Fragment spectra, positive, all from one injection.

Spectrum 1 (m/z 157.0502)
55.0175 14 C3H3O+
83.0120 100 C4H3O2+ (C3H6O2 lost)
83.0482 3
111.0433 71 C6H7O2+ (CH2O2 lost)
ID: C7H9O4+; most likely C7H8O4 as [M+H]+. No structure assigned. Estimated probability 0.96. Retention 2.0 min.
Candidates for C7H8O4 [M+H]+, with the chance of each: Deoxypatulinic acid, O=C(O)CC1=COCCC1=O 0.08 | 4,7-dioxohept-5-enoic acid, O=CC=CC(=O)CCC(=O)O 0.05 | none of these 0.87

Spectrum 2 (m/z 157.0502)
40.9697 5
55.0173 100 C3H3O+
57.0529 6
60.9848 4
65.0374 4 C5H5+ (C2H4O4 lost)
83.0116 53 C4H3O2+ (C3H6O2 lost)
ID: C7H9O4+; most likely C7H8O4 as [M+H]+. No structure assigned. Estimated probability 0.89. Retention 2.0 min.

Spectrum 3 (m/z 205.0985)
74.0232 3 C2H4NO2+
115.0542 3 C9H7+ (C2H6N2O2 lost)
117.0695 2 C9H9+ (C2H4N2O2 lost)
118.0645 38 C8H8N+ (C3H5NO2 lost)
127.0528 3
130.0650 3 C9H8N+ indolylmethyl (quinolinium)
132.0801 13 C9H10N+ (C2H3NO2 lost)
142.0647 5 C10H8N+ (CH5NO2 lost)
143.0721 5
144.0806 20 C10H10N+ (CH3NO2 lost)
146.0597 100 C9H8NO+ (C2H5NO lost)
159.0911 7 C10H11N2+ tryptophan immonium
170.0598 7 C11H8NO+ (H2O + NH3 lost)
188.0701 12 C11H10NO2+ (NH3 lost)
ID: Putatively Tryptophan (C11H12N2O2, [M+H]+): NC(Cc1c[nH]c2ccccc12)C(=O)O. (Organoheterocyclic compounds / Indoles and derivatives). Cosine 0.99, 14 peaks. Retention 2.1 min.

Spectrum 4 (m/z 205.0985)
77.0381 10 C6H5+ phenyl
91.0533 100 C7H7+
103.0533 8 C8H7+
115.0536 89 C9H7+ (C2H6N2O2 lost)
116.0616 7
117.0571 57 C8H7N+•
118.0647 99 C8H8N+ (C3H5NO2 lost)
127.0534 7 C10H7+ (CH6N2O2 lost)
128.0491 5 C9H6N+ (C2H7NO2 lost)
130.0653 29 C9H8N+ indolylmethyl (quinolinium)
132.0801 14 C9H10N+ (C2H3NO2 lost)
142.0647 20 C10H8N+ (CH5NO2 lost)
143.0723 43 C10H9N+•
144.0797 6 C10H10N+ (CH3NO2 lost)
ID: C11H12N2O2, seen as [M+H]+. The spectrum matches Tryptophan, NC(Cc1c[nH]c2ccccc12)C(=O)O (MSI level 2). Belongs to Indoles and derivatives. Retention 2.1 min.

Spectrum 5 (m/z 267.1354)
56.0491 3
72.0437 8 C3H6NO+
72.0798 12 C4H10N+
74.0593 20 C3H8NO+
114.0904 81 C6H12NO+
120.0802 10 C8H10N+
131.1172 100 C6H15N2O+
137.0228 83 C7H5O3+
166.0863 7 C9H12NO2+
ID: C13H19N2O4+; most likely C13H18N2O4 as [M+H]+. No structure assigned. Class: Benzene and substituted derivatives. Estimated probability 0.99. Retention 2.1 min.
Candidates for C13H18N2O4 [M+H]+, with the chance of each: CC(=O)NCCCCNC(=O)c1cccc(O)c1O (in silico) 0.21 | none of these 0.79

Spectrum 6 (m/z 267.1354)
53.0380 25 C4H5+
55.0173 18 C3H3O+
55.0539 5 C4H7+
56.0488 17 C3H6N+
60.0440 7 C2H6NO+
72.0439 12 C3H6NO+
72.0800 56 C4H10N+
74.0590 22 C3H8NO+
81.0328 48 C5H5O+
107.0122 12
109.0276 83 C6H5O2+
114.0905 38 C6H12NO+
120.0802 16 C8H10N+
137.0229 100 C7H5O3+
ID: C13H19N2O4+; most likely C13H18N2O4 as [M+H]+. No structure assigned. Class: Benzene and substituted derivatives. Estimated probability 0.99. Retention 2.1 min.
Candidates for C13H18N2O4 [M+H]+, with the chance of each: CC(=O)NCCCCNC(=O)c1cccc(O)c1O (in silico) 0.19 | none of these 0.81

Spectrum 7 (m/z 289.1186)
41.0383 32 C3H5+
57.0692 100 C4H9+
57.9750 8
66.9851 7
84.0435 44 C4H6NO+
86.0964 62 C5H12N+
111.0426 85
120.9947 24
126.0381 37
140.0695 46 C7H10NO2+
ID: C13H18N2NaO4+; most likely C13H18N2O4 as [M+Na]+. No structure assigned. Class: Benzene and substituted derivatives. This ion alone may not settle the call. Estimated probability 0.91. Retention 2.1 min.

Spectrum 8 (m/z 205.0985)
77.0383 12 C6H5+ phenyl
90.0459 10
91.0534 97 C7H7+
103.0532 8 C8H7+
115.0537 83 C9H7+ (C2H6N2O2 lost)
116.0489 8
116.0619 19 C9H8+•
117.0572 61 C8H7N+•
118.0647 100 C8H8N+ (C3H5NO2 lost)
128.0490 11 C9H6N+ (C2H7NO2 lost)
130.0646 24 C9H8N+ indolylmethyl (quinolinium)
132.0800 9 C9H10N+ (C2H3NO2 lost)
142.0651 23 C10H8N+ (CH5NO2 lost)
143.0722 50 C10H9N+•
ID: [M+H]+ of Tryptophan (C11H12N2O2); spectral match. NC(Cc1c[nH]c2ccccc12)C(=O)O. Belongs to Organoheterocyclic compounds > Indoles and derivatives. Retention 2.1 min.

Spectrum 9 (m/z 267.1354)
74.0590 6 C3H8NO+
114.0907 11 C6H12NO+
131.1174 100 C6H15N2O+
137.0227 11 C7H5O3+
166.0866 4 C9H12NO2+
267.1347 13 precursor
ID: C13H19N2O4+; most likely C13H18N2O4 as [M+H]+. No structure assigned. Class: Benzene and substituted derivatives. Estimated probability 0.99. Retention 2.1 min.
Candidates for C13H18N2O4 [M+H]+, with the chance of each: CC(=O)NCCCCNC(=O)c1cccc(O)c1O (in silico) 0.15 | CC(=O)NCCCCNC(=O)c1ccc(O)cc1O (in silico) 0.03 | none of these 0.82

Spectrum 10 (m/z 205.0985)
115.0542 2 C9H7+ (C2H6N2O2 lost)
117.0568 5
117.0691 3 C9H9+ (C2H4N2O2 lost)
118.0646 37 C8H8N+ (C3H5NO2 lost)
130.0653 4 C9H8N+ indolylmethyl (quinolinium)
132.0805 13 C9H10N+ (C2H3NO2 lost)
142.0650 6 C10H8N+ (CH5NO2 lost)
143.0723 8
144.0806 20 C10H10N+ (CH3NO2 lost)
146.0596 100 C9H8NO+ (C2H5NO lost)
159.0914 8 C10H11N2+ tryptophan immonium
170.0596 10 C11H8NO+ (H2O + NH3 lost)
188.0697 14 C11H10NO2+ (NH3 lost)
ID: Putatively Tryptophan (C11H12N2O2, [M+H]+): NC(Cc1c[nH]c2ccccc12)C(=O)O. (Organoheterocyclic compounds > Indoles and derivatives). Retention 2.1 min.

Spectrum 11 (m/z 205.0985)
89.0390 4 C7H5+
91.0534 83 C7H7+
103.0536 12 C8H7+
115.0537 54 C9H7+ (C2H6N2O2 lost)
116.0616 9
117.0570 50 C8H7N+•
118.0647 100 C8H8N+ (C3H5NO2 lost)
127.0535 15 C10H7+ (CH6N2O2 lost)
128.0483 4 C9H6N+ (C2H7NO2 lost)
130.0647 14 C9H8N+ indolylmethyl (quinolinium)
132.0806 7 C9H10N+ (C2H3NO2 lost)
142.0646 22 C10H8N+ (CH5NO2 lost)
143.0723 56 C10H9N+•
144.0812 7 C10H10N+ (CH3NO2 lost)
ID: Neutral formula C11H12N2O2 ([M+H]+); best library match Tryptophan, SMILES c1ccc2c(CC(N)C(=O)O)c[nH]c2c1. Belongs to Organoheterocyclic compounds / Indoles and derivatives. Retention 2.1 min.

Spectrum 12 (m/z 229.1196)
41.0380 38 C3H5+
43.0533 47 C3H7+
45.0438 20
53.0385 12 C4H5+
55.0536 32 C4H7+
57.0435 14 C2H5N2+
57.0691 18 C4H9+
69.0692 39 C5H9+
70.0285 19 C3H4NO+
70.0645 40 C4H8N+
84.0815 14 C5H10N+
85.0389 100 C3H5N2O+
86.0961 39 C5H12N+
98.0595 39 C5H8NO+
ID: C10H17N2O4+; most likely C10H16N2O4 as [M+H]+. No structure assigned. Class: Carboxylic acids and derivatives. Estimated probability 0.93. Retention 2.2 min.
Candidates for C10H16N2O4 [M+H]+, with the chance of each: CC(C)CC1NC(=O)C(CC(=O)O)NC1=O 0.14 | none of these 0.86

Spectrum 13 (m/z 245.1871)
41.0381 53 C3H5+
43.0534 5 C3H7+
44.0492 86 C2H6N+
56.0481 3
57.0568 11
58.0652 5 C3H8N+
69.0693 100 C5H9+
85.9455 2
86.0963 99 C5H12N+
216.0500 2
ID: C12H25N2O3+; most likely C12H24N2O3 as [M+H]+. No structure assigned. Class: Carboxylic acids and derivatives. Estimated probability 0.99. Retention 2.2 min.

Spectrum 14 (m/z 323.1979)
57.0693 4
58.0651 9 C3H8N+
60.0802 67 C3H10N+
86.0954 3
114.1273 100 C7H16N+
136.0753 21 C8H10NO+
146.0592 3
162.0545 11 C9H8NO2+
164.0448 3
165.0553 14 C9H9O3+
182.0808 10 C9H12NO3+
196.0610 3
208.0609 5 C10H10NO4+
323.1968 55 precursor
ID: The ion is C17H27N2O4+. Class: Carboxylic acids and derivatives. Estimated probability 0.99. Retention 2.2 min.

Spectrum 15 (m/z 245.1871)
40.9853 3
41.0383 35 C3H5+
44.0491 61 C2H6N+
55.0532 3
57.0569 7
67.0548 4
69.0691 100 C5H9+
86.0963 93 C5H12N+
99.0012 2
138.0310 2
139.0325 2
ID: C12H25N2O3+; most likely C12H24N2O3 as [M+H]+. No structure assigned. Class: Carboxylic acids and derivatives. Estimated probability 0.99. Retention 2.2 min.

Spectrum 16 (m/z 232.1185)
43.0169 10 C2H3O+
56.0498 16 C3H6N+
57.0690 10 C4H9+
67.0536 24 C5H7+
71.0483 22 C4H7O+
84.0804 7 C5H10N+
85.0640 7 C5H9O+
95.0482 43 C6H7O+
102.0544 42 C4H8NO2+
113.0592 100 C6H9O2+
118.0625 6
120.0650 21 C4H10NO3+
128.0712 6 C6H10NO2+
214.1091 6
ID: C10H18NO5+; most likely C10H17NO5 as [M+H]+. No structure assigned. Estimated probability 0.88. Retention 2.2 min.
Candidates for C10H17NO5 [M+H]+, with the chance of each: CC(=CC(=O)N(O)CCCC(=O)O)CCO (in silico) 0.18 | none of these 0.82

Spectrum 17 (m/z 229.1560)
45.0440 3
70.0636 3
71.0481 5 C4H7O+
86.0959 4 C5H12N+
98.0601 3
113.0350 3
116.0699 4 C5H10NO2+
141.1023 10 C7H13N2O+ (C4H8O2 lost)
155.0795 3
169.0974 5 C8H13N2O2+ (C3H8O lost)
183.1490 27 C10H19N2O+ (CH2O2 lost)
211.1079 21
211.1444 100 C11H19N2O2+ (H2O lost)
229.1548 25 precursor
ID: C11H21N2O3+; most likely C11H20N2O3 as [M+H]+. No structure assigned. Estimated probability 0.96. Retention 2.2 min.
Candidates for C11H20N2O3 [M+H]+, with the chance of each: CC(C)CC1NC(=O)C(CCCO)NC1=O (in silico) 0.09 | 5S-hydroxynorvaline-S-Ile, CCC(C)C1NC(=O)C(CCCO)NC1=O 0.04 | none of these 0.87

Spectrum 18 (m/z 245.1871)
41.0383 22 C3H5+
42.0339 3
44.0487 100 C2H6N+
54.0326 8 C3H4N+
57.0564 6
58.0649 16 C3H8N+
69.0692 45 C5H9+
72.0448 3
72.0793 4
84.9947 8
86.0962 69 C5H12N+
86.9609 4
87.0383 3
157.0745 6
ID: C12H25N2O3+; most likely C12H24N2O3 as [M+H]+. No structure assigned. Class: Carboxylic acids and derivatives. Estimated probability 0.97. Retention 2.2 min.

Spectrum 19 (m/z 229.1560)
70.0657 3
71.0486 5 C4H7O+
86.0964 4 C5H12N+
88.0745 4 C4H10NO+
98.0594 5 C5H8NO+
141.1022 2
166.1228 2
183.1492 28 C10H19N2O+ (CH2O2 lost)
211.1072 7
211.1445 100 C11H19N2O2+ (H2O lost)
229.1551 38 precursor
ID: C11H21N2O3+; most likely C11H20N2O3 as [M+H]+. No structure assigned. Estimated probability 0.98. Retention 2.2 min.
Candidates for C11H20N2O3 [M+H]+, with the chance of each: CC(C)CC1NC(=O)C(CCCO)NC1=O (in silico) 0.09 | 5S-hydroxynorvaline-S-Ile, CCC(C)C1NC(=O)C(CCCO)NC1=O 0.04 | none of these 0.87

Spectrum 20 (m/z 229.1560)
70.0648 13 C4H8N+
71.0484 29 C4H7O+
85.0389 16 C3H5N2O+
86.0964 63 C5H12N+
88.0755 13 C4H10NO+
98.0592 100 C5H8NO+
110.0599 8 C6H8NO+
113.0337 14 C4H5N2O2+
113.1070 28 C6H13N2+
138.1277 21 C9H16N+ (C2H5NO3 lost)
141.1023 24 C7H13N2O+ (C4H8O2 lost)
166.1234 16 C10H16NO+ (CH5NO2 lost)
183.1491 97 C10H19N2O+ (CH2O2 lost)
211.1442 44 C11H19N2O2+ (H2O lost)
ID: C11H21N2O3+; most likely C11H20N2O3 as [M+H]+. No structure assigned. Estimated probability 0.94. Retention 2.3 min.
Candidates for C11H20N2O3 [M+H]+, with the chance of each: CC(C)CC1NC(=O)C(CCCO)NC1=O (in silico) 0.09 | 5S-hydroxynorvaline-S-Ile, CCC(C)C1NC(=O)C(CCCO)NC1=O 0.04 | none of these 0.87

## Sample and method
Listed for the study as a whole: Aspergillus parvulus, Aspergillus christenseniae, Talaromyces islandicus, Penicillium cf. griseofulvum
Acquired on: 6545 Q-TOF LC/MS
Dataset: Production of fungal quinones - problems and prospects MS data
